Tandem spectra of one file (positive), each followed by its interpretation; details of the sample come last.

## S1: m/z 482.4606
50-100%	264.2716 [C18H34N+]
15-50%	236.2401 [C16H30N+], 265.2751, 282.2823 [C18H36NO+]
4-15%	252.2715 [C17H34N+], 237.2437, 254.2504 [C16H32NO+], 224.2399 [C15H30N+], 283.2855
Annotation?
Level 3: Cer 30:1;O2 | C30H59NO3 | [M+H]+. Elutes at 9.7 min.

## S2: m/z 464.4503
50-100%	264.2717 [C18H34N+]
15-50%	236.2403 [C16H30N+], 265.2745
4-15%	282.2812 [C18H36NO+], 252.2705 [C17H34N+], 237.2444
What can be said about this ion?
Level 3: Cer 30:1;O2 | C30H59NO3 | [M+H-H2O]+. Only the total of carbons and double bonds is known. Elutes at 9.8 min.

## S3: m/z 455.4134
50-100%	265.2554 [C18H33O+], 173.1558 [C10H21O2+]
15-50%	247.2445 [C18H31+], 95.0855 [C7H11+], 135.1180 [C10H15+], 121.1020 [C9H13+], 149.1347 [C11H17+], 191.1671 [C10H23O3+], 97.1012 [C7H13+], 83.0857 [C6H11+]
What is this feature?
Ion C28H55O4+, likely [M+H]+ of C28H54O4; structure open. Class: Fatty Acyls. Confidence 1.00. Elutes at 10.1 min.

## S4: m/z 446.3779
50-100%	203.1087 [C13H15O2+], 428.3688 [C27H46N3O+], 217.1242 [C14H17O2+]
15-50%	165.0927 [C10H13O2+], 176.0852, 204.1154 [C11H14N3O+], 429.3713, 205.1249 [C13H17O2+], 189.0930 [C12H13O2+], 177.0925 [C11H13O2+]
What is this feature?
Best formula C27H47N3O2 as [M+H]+; not identified further. Elutes at 10.2 min.

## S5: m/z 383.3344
50-100%	109.0650 [C7H9O+]
15-50%	97.0648 [C6H9O+], 383.3327 [precursor], 123.0820 [C8H11O+]
4-15%	163.1145 [C11H15O+], 367.3383, 95.0867 [C7H11+], 159.1194 [C12H15+], 121.1023 [C9H13+], 145.1038 [C11H13+]
Identity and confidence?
Composition C27H43O+; not identified further. Class: Steroids and steroid derivatives. Confidence 1.00. Elutes at 10.3 min.
Ranked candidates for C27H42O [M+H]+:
CC(C)=CCCC(C)C1CCC2C3CC=C4CC(=O)CCC4(C)C3CCC12C (0.30)
CCC(C)C=CC(C)C1CCC2C3CCC4=CC(=O)CCC4(C)C3CCC12C (0.06)
something else (0.64)

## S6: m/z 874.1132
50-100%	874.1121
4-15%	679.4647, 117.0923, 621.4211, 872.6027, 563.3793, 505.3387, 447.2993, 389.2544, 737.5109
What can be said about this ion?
Unknown. Elutes at 10.3 min.

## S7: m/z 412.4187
50-100%	151.0765
15-50%	150.0693, 191.1092
4-15%	177.0934, 152.0831, 97.1028 [C7H13+], 83.0860 [C6H11+], 111.1187 [C8H15+]
Best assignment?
Level 4: C26H53NO2 | [M+H]+. Elutes at 10.4 min.

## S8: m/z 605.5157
50-100%	605.5156 [precursor]
15-50%	323.2588
4-15%	324.2625, 602.4899, 603.4858
0-4%	319.1900, 227.2036 [C14H27O2+], 321.2433, 232.1161
Best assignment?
Ion C36H70NaO5+, likely [M+Na]+ of C36H70O5; structure open. Class: Fatty Acyls. Another ion of the same compound would help confirm this. Confidence 0.91. Elutes at 10.6 min.

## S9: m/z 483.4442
50-100%	265.2555 [C18H33O+], 201.1872 [C12H25O2+], 481.4259
15-50%	247.2444 [C18H31+], 135.1174 [C10H15+], 219.1974 [C12H27O3+], 95.0857 [C7H11+], 149.1347 [C11H17+], 109.1007 [C8H13+], 121.1015 [C9H13+]
What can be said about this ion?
Ion C30H59O4+, likely [M+H]+ of C30H58O4; structure open. Class: Fatty Acyls. Confidence 0.99. Elutes at 10.6 min.
Ranked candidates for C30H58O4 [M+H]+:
10-dodecanoyloxyoctadecanoic acid, CCCCCCCCCCCC(=O)OC(CCCCCCCC)CCCCCCCCC(=O)O (0.16)
12-dodecanoyloxyoctadecanoic acid, CCCCCCCCCCCC(=O)OC(CCCCCC)CCCCCCCCCCC(=O)O (0.08)
11-dodecanoyloxyoctadecanoic acid, CCCCCCCCCCCC(=O)OC(CCCCCCC)CCCCCCCCCC(=O)O (0.04)
FAHFA 30:0, CCCCCCCCCCCC(=O)OC(CCCCCCCCC)CCCCCCCC(=O)O (0.04)
13-dodecanoyloxyoctadecanoic acid, CCCCCCCCCCCC(=O)OC(CCCCC)CCCCCCCCCCCC(=O)O (0.03)
something else (0.65)

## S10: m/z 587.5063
50-100%	305.2508 [C20H33O2+]
15-50%	121.1022 [C9H13+], 135.1174 [C10H15+], 221.1552 [C14H21O2+], 306.2544, 147.1185 [C11H15+], 177.1651 [C13H21+], 287.2392 [C20H31O+], 163.1503 [C12H19+], 133.1012 [C10H13+]
Best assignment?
Composition C38H67O4+; not identified further. Class: Fatty Acyls. Confidence 1.00. Elutes at 11.0 min.

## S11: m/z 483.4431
50-100%	247.2442 [C18H31+], 265.2549 [C18H33O+], 311.2968 [C20H39O2+], 135.1172 [C10H15+]
15-50%	149.1338 [C11H17+], 173.1549 [C10H21O2+], 121.1028 [C9H13+], 163.1490 [C12H19+], 248.2472, 97.1005 [C7H13+]
Annotation?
Ion C30H59O4+, likely [M+H]+ of C30H58O4; structure open. Class: Fatty Acyls. Confidence 0.92. Elutes at 11.2 min.
Ranked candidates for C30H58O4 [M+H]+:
10-dodecanoyloxyoctadecanoic acid, CCCCCCCCCCCC(=O)OC(CCCCCCCC)CCCCCCCCC(=O)O (0.16)
12-dodecanoyloxyoctadecanoic acid, CCCCCCCCCCCC(=O)OC(CCCCCC)CCCCCCCCCCC(=O)O (0.08)
11-dodecanoyloxyoctadecanoic acid, CCCCCCCCCCCC(=O)OC(CCCCCCC)CCCCCCCCCC(=O)O (0.04)
FAHFA 30:0, CCCCCCCCCCCC(=O)OC(CCCCCCCCC)CCCCCCCC(=O)O (0.04)
13-dodecanoyloxyoctadecanoic acid, CCCCCCCCCCCC(=O)OC(CCCCC)CCCCCCCCCCCC(=O)O (0.03)
something else (0.65)

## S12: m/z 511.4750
50-100%	265.2554 [C18H33O+], 229.2188 [C14H29O2+]
15-50%	247.2403, 135.1181 [C10H15+], 211.2077 [C14H27O+], 95.0854 [C7H11+], 149.1336 [C11H17+], 97.1022 [C7H13+], 139.1136 [C9H15O+]
4-15%	121.1021 [C9H13+]
Identity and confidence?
Composition C32H63O4+; not identified further. Class: Fatty Acyls. Confidence 1.00. Elutes at 11.2 min.

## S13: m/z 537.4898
50-100%	237.2229 [C16H29O+], 265.2544 [C18H33O+], 135.1176 [C10H15+], 219.2134 [C16H27+]
15-50%	247.2442 [C18H31+], 121.1020 [C9H13+], 149.1350 [C11H17+], 139.1122 [C9H15O+], 163.1511, 97.1018 [C7H13+]
Identity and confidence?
Composition C34H65O4+; not identified further. Class: Fatty Acyls. Confidence 1.00. Elutes at 11.2 min.

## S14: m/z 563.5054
50-100%	263.2387 [C18H31O+], 245.2286 [C18H29+]
15-50%	97.1008 [C7H13+], 83.0852 [C6H11+], 95.0854 [C7H11+], 147.1176 [C11H15+], 161.1331 [C12H17+], 265.2541 [C18H33O+], 149.1342 [C11H17+], 109.1018 [C8H13+]
Identity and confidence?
Composition C36H67O4+; not identified further. Class: Fatty Acyls. Confidence 1.00. Elutes at 11.3 min.

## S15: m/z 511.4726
50-100%	247.2430 [C18H31+], 265.2540 [C18H33O+], 311.2951 [C20H39O2+]
15-50%	135.1172 [C10H15+], 149.1333 [C11H17+], 201.1858 [C12H25O2+], 163.1496 [C12H19+], 248.2467, 266.2592, 121.1012 [C9H13+]
Which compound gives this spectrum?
Composition C32H63O4+; not identified further. Class: Fatty Acyls. Confidence 0.94. Elutes at 11.9 min.

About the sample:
Species: Homo sapiens
Instrument: maXis
Preparation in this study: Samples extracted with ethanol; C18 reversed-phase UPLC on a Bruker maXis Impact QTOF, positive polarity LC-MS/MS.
Method: C18 RP-UPLC maXis Impact positive mode
Material: feces
Clinical group: healthy late preterm infant
